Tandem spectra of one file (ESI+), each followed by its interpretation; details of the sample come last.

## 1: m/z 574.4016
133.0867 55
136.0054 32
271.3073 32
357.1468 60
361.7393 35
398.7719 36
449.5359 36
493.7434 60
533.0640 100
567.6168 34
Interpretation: Not annotated. RT 5.6 min.

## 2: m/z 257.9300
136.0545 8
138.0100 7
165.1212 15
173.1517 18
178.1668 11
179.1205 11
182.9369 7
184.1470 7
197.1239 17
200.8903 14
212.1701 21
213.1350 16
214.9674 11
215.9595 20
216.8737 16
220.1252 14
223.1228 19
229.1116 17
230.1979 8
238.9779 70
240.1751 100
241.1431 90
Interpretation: Unknown. RT 5.7 min.

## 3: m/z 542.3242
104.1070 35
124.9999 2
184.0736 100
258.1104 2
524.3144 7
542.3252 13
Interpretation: Fragments are those of a lysophosphatidylcholine. Mass fits LPC 20:5, C28H48NO7P, as [M+H]+. The chain is known only by its carbons and double bonds. RT 5.9 min.
Peak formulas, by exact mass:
- 104.1070 C5H14NO+
- 184.0736 C5H15NO4P+
- 524.3144 C28H47NO6P+ (loss of H2O)
- 542.3252 precursor

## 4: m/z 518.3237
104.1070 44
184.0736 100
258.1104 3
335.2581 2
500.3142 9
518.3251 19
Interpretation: Lipid: LPC 18:3 (C26H48NO7P, [M+H]+). RT 6.2 min.
Peak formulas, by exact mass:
- 104.1070 C5H14NO+
- 184.0736 C5H15NO4P+
- 500.3142 C26H47NO6P+ (loss of H2O)
- 518.3251 precursor

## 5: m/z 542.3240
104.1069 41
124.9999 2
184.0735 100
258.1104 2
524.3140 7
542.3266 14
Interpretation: [M+H]+ of LPC 20:5, C28H48NO7P (rule-based lipid annotation). The chain is known only by its carbons and double bonds. RT 6.2 min.
Peak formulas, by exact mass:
- 104.1069 C5H14NO+
- 184.0735 C5H15NO4P+
- 524.3140 C28H47NO6P+ (loss of H2O)
- 542.3266 precursor

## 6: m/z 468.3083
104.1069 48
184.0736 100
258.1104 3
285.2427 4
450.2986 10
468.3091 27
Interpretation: lysophosphatidylcholine; LPC 14:0; C22H46NO7P; [M+H]+. RT 6.4 min.
Peak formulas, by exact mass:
- 104.1069 C5H14NO+
- 184.0736 C5H15NO4P+
- 285.2427 C17H33O3+
- 450.2986 C22H45NO6P+ (loss of H2O)
- 468.3091 precursor

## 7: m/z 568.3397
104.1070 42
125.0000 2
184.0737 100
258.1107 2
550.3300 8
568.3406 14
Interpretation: Lipid: LPC 22:6 (C30H50NO7P, [M+H]+). RT 6.5 min.
Peak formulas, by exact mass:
- 104.1070 C5H14NO+
- 184.0737 C5H15NO4P+
- 550.3300 C30H49NO6P+ (loss of H2O)
- 568.3406 precursor

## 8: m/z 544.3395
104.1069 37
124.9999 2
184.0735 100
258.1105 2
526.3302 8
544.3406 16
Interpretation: LPC 20:4, C28H50NO7P, [M+H]+; lysophosphatidylcholine by its class-specific fragments. Double-bond position and branching are not determined. RT 6.7 min.
Peak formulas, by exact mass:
- 104.1069 C5H14NO+
- 184.0735 C5H15NO4P+
- 526.3302 C28H49NO6P+ (loss of H2O)
- 544.3406 precursor

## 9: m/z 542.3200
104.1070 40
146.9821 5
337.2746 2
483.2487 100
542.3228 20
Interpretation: Likely formula C26H50NO7P ([M+Na]+, ion C26H50NNaO7P+). Class: Glycerophospholipids. RT 6.8 min.
Peak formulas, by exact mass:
- 104.1070 C5H14NO+
- 146.9821 C2H5NaO4P+
- 483.2487 C23H41NaO7P+ (loss of C3H9N)
- 542.3228 precursor

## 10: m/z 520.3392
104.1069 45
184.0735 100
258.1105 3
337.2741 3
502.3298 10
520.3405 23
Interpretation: Level 3: LPC 18:2 | C26H50NO7P | [M+H]+. RT 7.2 min.
Peak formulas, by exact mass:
- 104.1069 C5H14NO+
- 184.0735 C5H15NO4P+
- 502.3298 C26H49NO6P+ (loss of H2O)
- 520.3405 precursor

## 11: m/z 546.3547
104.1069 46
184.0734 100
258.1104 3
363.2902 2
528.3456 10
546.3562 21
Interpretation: lysophosphatidylcholine; LPC 20:3; C28H52NO7P; [M+H]+. The chain is known only by its carbons and double bonds. RT 7.4 min.
Peak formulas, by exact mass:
- 104.1069 C5H14NO+
- 184.0734 C5H15NO4P+
- 528.3456 C28H51NO6P+ (loss of H2O)
- 546.3562 precursor

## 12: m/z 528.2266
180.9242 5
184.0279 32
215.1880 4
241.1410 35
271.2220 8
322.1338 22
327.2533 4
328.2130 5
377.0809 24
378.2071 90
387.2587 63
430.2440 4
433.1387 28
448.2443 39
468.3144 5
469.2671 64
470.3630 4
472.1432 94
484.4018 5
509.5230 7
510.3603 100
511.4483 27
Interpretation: Unknown. RT 7.4 min.

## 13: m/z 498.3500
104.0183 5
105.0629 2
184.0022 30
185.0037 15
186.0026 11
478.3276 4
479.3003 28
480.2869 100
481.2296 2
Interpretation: Unassigned. RT 7.5 min.

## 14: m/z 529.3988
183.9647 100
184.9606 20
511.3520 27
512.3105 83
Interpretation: No annotation. RT 7.5 min.

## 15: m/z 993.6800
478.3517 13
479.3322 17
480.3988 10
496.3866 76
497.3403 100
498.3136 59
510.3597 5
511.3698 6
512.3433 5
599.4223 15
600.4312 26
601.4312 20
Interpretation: Unassigned. RT 7.6 min.

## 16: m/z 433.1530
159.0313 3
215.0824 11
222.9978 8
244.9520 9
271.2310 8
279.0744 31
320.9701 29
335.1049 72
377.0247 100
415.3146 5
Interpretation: No annotation. RT 7.6 min.

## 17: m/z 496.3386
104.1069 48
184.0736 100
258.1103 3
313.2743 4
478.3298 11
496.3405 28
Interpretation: Fragments are those of a lysophosphatidylcholine. Mass fits LPC 16:0, C24H50NO7P, as [M+H]+. RT 7.7 min.
Peak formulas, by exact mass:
- 104.1069 C5H14NO+
- 184.0736 C5H15NO4P+
- 313.2743 C19H37O3+
- 478.3298 C24H49NO6P+ (loss of H2O)
- 496.3405 precursor

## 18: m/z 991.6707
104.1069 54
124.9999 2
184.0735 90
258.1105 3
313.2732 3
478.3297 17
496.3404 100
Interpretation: Composition C48H101N2O14P2+; not identified further. Class: Glycerophospholipids. RT 7.7 min.
Peak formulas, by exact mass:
- 104.1069 C5H14NO+
- 184.0735 C5H15NO4P+
- 478.3297 C24H49NO6P+
- 496.3404 C24H51NO7P+

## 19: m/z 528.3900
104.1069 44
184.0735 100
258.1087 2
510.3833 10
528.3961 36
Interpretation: No confident match or formula. RT 7.8 min.

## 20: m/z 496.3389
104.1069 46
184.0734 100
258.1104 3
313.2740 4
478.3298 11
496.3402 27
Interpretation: LPC 16:0, C24H50NO7P, [M+H]+; lysophosphatidylcholine by its class-specific fragments. RT 7.8 min.
Peak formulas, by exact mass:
- 104.1069 C5H14NO+
- 184.0734 C5H15NO4P+
- 478.3298 C24H49NO6P+ (loss of H2O)
- 496.3402 precursor

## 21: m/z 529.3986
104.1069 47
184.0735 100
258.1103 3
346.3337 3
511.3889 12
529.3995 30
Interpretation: Level 4: C32H53N2O4+. RT 7.9 min.
Peak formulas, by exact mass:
- 104.1069 C5H14NO+
- 184.0735 C9H12O4+•
- 511.3889 C32H51N2O3+ (loss of H2O)
- 529.3995 precursor

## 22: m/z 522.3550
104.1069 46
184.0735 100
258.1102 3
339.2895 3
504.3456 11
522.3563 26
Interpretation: lysophosphatidylcholine; LPC 18:1; C26H52NO7P; [M+H]+. RT 7.9 min.
Peak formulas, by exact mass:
- 104.1069 C5H14NO+
- 184.0735 C5H15NO4P+
- 504.3456 C26H51NO6P+ (loss of H2O)
- 522.3563 precursor

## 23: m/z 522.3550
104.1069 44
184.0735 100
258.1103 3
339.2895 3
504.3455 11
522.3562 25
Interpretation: Level 3: LPC 18:1 | C26H52NO7P | [M+H]+. RT 8.1 min.
Peak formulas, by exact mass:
- 104.1069 C5H14NO+
- 184.0735 C5H15NO4P+
- 504.3455 C26H51NO6P+ (loss of H2O)
- 522.3562 precursor

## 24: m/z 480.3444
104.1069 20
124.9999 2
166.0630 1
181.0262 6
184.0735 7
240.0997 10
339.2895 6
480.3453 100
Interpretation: Likely formula C24H50NO6P ([M+H]+, ion C24H51NO6P+). Class: Glycerophospholipids. RT 8.1 min.
Peak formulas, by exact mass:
- 104.1069 C5H14NO+
- 124.9999 C2H6O4P+
- 181.0262 C5H10O5P+
- 184.0735 C5H15NO4P+
- 240.0997 C8H19NO5P+
- 339.2895 C21H39O3+
- 480.3453 precursor

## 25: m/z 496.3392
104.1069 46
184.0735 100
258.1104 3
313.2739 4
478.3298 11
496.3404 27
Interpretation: Fragments are those of a lysophosphatidylcholine. Mass fits LPC 16:0, C24H50NO7P, as [M+H]+. RT 8.1 min.
Peak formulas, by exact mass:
- 104.1069 C5H14NO+
- 184.0735 C5H15NO4P+
- 478.3298 C24H49NO6P+ (loss of H2O)
- 496.3404 precursor

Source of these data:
Organism or sample type: Homo sapiens
MS platform: LTQ Velos ETD
Method: LC-MS/MS lipidomics positive mode
Clinical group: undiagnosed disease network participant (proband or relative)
Material: blood plasma
Dataset: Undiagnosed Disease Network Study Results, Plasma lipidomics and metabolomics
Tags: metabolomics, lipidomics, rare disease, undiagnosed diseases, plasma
